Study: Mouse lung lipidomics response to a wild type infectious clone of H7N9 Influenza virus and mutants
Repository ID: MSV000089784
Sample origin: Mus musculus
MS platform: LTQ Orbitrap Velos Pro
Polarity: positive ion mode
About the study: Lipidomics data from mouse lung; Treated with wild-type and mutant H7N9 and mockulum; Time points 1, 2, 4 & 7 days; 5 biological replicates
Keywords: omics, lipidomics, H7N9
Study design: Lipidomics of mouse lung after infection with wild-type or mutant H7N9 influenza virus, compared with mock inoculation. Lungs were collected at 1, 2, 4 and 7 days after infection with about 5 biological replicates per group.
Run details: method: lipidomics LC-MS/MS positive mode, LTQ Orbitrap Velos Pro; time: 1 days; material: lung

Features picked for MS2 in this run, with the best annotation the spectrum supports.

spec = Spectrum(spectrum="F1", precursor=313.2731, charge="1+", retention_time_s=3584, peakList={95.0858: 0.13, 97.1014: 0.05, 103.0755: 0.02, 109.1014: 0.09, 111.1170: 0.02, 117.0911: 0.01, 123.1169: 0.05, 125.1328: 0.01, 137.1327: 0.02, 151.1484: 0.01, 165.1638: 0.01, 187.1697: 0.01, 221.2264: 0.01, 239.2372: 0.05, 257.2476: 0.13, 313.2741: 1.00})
Ion formula C19H37O3+; adduct and structure open. Class: Glycerolipids.
Peaks:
313.2741 C19H37O3+ (precursor)
257.2476 C16H33O2+
239.2372 C16H31O+
221.2264 C16H29+
187.1697 C11H23O2+
165.1638 C12H21+
151.1484 C11H19+
137.1327 C10H17+
125.1328 C9H17+
123.1169 C9H15+
117.0911 C6H13O2+
111.1170 C8H15+
109.1014 C8H13+
103.0755 C5H11O2+
97.1014 C7H13+
95.0858 C7H11+

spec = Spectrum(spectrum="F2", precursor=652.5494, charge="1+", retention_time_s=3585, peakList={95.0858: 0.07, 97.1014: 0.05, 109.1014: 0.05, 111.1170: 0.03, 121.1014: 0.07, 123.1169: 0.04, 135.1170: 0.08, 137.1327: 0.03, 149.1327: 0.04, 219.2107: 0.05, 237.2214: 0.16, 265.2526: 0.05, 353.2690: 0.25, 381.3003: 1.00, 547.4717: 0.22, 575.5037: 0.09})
C39H74NO6+; most likely C39H70O6 as [M+NH4]+. No structure assigned. Class: Glycerolipids.
Peaks:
575.5037 C37H67O4+
547.4717 C35H63O4+
381.3003 C23H41O4+
353.2690 C21H37O4+
265.2526 C18H33O+
237.2214 C16H29O+
219.2107 C16H27+
135.1170 C10H15+
121.1014 C9H13+
109.1014 C8H13+
97.1014 C7H13+
95.0858 C7H11+

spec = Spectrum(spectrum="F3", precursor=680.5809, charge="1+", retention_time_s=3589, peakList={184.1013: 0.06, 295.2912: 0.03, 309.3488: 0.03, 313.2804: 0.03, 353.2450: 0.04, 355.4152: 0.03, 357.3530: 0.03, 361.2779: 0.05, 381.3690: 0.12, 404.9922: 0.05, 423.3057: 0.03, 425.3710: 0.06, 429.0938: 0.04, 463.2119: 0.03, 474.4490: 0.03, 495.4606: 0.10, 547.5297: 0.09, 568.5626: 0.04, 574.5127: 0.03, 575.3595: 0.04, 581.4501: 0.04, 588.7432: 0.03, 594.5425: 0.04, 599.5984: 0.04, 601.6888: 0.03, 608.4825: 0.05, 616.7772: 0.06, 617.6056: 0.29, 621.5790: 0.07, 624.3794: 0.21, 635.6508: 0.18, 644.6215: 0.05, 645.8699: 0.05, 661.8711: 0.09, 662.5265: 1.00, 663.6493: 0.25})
Not annotated.

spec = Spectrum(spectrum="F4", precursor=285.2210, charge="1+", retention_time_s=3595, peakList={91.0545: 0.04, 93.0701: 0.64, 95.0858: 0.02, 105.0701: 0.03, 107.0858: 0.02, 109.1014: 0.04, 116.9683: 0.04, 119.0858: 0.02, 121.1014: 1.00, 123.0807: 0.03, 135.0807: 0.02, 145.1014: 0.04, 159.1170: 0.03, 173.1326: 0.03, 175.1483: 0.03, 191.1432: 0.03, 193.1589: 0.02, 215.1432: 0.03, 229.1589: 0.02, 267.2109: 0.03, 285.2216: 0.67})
Ion formula C20H29O+; adduct and structure open. Class: Prenol lipids.
Peaks:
285.2216 C20H29O+ (precursor)
121.1014 C9H13+
109.1014 C8H13+
93.0701 C7H9+

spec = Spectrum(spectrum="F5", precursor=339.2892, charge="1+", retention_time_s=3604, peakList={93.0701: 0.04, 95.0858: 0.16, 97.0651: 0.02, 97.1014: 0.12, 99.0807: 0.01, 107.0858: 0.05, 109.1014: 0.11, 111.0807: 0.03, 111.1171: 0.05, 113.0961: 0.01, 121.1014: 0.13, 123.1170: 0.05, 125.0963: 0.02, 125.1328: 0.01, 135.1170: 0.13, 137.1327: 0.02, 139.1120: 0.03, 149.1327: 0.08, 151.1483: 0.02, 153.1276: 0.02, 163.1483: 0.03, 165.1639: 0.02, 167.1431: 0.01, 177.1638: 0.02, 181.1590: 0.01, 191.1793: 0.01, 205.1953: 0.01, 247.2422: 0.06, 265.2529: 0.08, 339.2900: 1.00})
Ion formula C21H39O3+; adduct and structure open.
Peaks:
339.2900 C21H39O3+ (precursor)
265.2529 C18H33O+
247.2422 C18H31+
205.1953 C15H25+
191.1793 C14H23+
177.1638 C13H21+
167.1431 C11H19O+
165.1639 C12H21+
163.1483 C12H19+
153.1276 C10H17O+
151.1483 C11H19+
149.1327 C11H17+
139.1120 C9H15O+
137.1327 C10H17+
135.1170 C10H15+
125.1328 C9H17+
125.0963 C8H13O+
123.1170 C9H15+
121.1014 C9H13+
111.1171 C8H15+
111.0807 C7H11O+
109.1014 C8H13+
107.0858 C8H11+
99.0807 C6H11O+
97.1014 C7H13+
97.0651 C6H9O+
95.0858 C7H11+
93.0701 C7H9+

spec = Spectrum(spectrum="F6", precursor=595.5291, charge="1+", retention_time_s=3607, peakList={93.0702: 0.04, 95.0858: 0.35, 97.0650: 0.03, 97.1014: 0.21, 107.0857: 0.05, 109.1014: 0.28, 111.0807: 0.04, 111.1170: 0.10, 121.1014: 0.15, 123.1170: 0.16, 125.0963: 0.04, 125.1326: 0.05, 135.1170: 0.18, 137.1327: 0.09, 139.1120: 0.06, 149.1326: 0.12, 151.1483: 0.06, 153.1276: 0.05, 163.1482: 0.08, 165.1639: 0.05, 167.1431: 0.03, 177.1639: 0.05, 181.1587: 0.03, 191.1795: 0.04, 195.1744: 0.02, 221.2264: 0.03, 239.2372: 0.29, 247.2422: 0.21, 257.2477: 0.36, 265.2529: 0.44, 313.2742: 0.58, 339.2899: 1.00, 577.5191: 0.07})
C37H71O5+; most likely C37H70O5 as [M+H]+. No structure assigned. Class: Glycerolipids.
Peaks:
577.5191 C37H69O4+
339.2899 C21H39O3+
313.2742 C19H37O3+
265.2529 C18H33O+
257.2477 C16H33O2+
247.2422 C18H31+
239.2372 C16H31O+
177.1639 C13H21+
165.1639 C12H21+
163.1482 C12H19+
153.1276 C10H17O+
151.1483 C11H19+
149.1326 C11H17+
139.1120 C9H15O+
137.1327 C10H17+
135.1170 C10H15+
125.1326 C9H17+
125.0963 C8H13O+
123.1170 C9H15+
121.1014 C9H13+
111.1170 C8H15+
109.1014 C8H13+
107.0857 C8H11+
97.1014 C7H13+
95.0858 C7H11+

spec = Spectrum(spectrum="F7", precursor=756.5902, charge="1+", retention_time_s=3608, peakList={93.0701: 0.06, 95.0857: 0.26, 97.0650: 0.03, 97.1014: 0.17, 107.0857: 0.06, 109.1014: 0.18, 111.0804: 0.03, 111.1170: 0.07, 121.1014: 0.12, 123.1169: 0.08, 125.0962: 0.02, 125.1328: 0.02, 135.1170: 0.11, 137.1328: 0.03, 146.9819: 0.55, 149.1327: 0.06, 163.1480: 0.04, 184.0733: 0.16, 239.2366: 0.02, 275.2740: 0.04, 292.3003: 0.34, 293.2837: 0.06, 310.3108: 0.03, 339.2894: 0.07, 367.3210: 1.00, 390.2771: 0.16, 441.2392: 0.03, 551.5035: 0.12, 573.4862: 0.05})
Ion formula C43H83NO7P+; adduct and structure open. Class: Glycerophospholipids.
Peaks:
573.4862 C37H65O4+
551.5035 C35H67O4+
390.2771 C20H41NO4P+
367.3210 C23H43O3+
339.2894 C21H39O3+
293.2837 C20H37O+
292.3003 C20H38N+
184.0733 C5H15NO4P+
149.1327 C11H17+
135.1170 C10H15+
123.1169 C9H15+
121.1014 C9H13+
111.1170 C8H15+
109.1014 C8H13+
107.0857 C8H11+
97.1014 C7H13+
95.0857 C7H11+
93.0701 C7H9+

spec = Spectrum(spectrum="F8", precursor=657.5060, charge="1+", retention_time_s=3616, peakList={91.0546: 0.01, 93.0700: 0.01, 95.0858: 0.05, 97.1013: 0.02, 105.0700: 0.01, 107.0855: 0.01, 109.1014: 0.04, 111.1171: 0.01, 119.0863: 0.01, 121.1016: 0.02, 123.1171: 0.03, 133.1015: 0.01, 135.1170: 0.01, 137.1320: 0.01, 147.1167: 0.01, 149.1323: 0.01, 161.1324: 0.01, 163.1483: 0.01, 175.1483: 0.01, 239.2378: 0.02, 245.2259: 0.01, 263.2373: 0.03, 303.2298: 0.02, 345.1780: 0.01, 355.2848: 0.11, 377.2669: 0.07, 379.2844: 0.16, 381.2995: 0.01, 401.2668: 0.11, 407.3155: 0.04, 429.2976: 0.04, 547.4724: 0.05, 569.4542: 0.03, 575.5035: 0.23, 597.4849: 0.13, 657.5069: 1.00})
Best ion formula, uncertain: C39H70NaO6+.
Peaks:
657.5069 C39H70NaO6+ (precursor)
597.4849 C37H66NaO4+
429.2976 C25H42NaO4+
401.2668 C23H38NaO4+
379.2844 C23H39O4+
377.2669 C21H38NaO4+
355.2848 C21H39O4+
303.2298 C18H32NaO2+
263.2373 C18H31O+
239.2378 C16H31O+
137.1320 C10H17+
135.1170 C10H15+
133.1015 C10H13+
123.1171 C9H15+
121.1016 C9H13+
109.1014 C8H13+
107.0855 C8H11+
97.1013 C7H13+
95.0858 C7H11+
93.0700 C7H9+
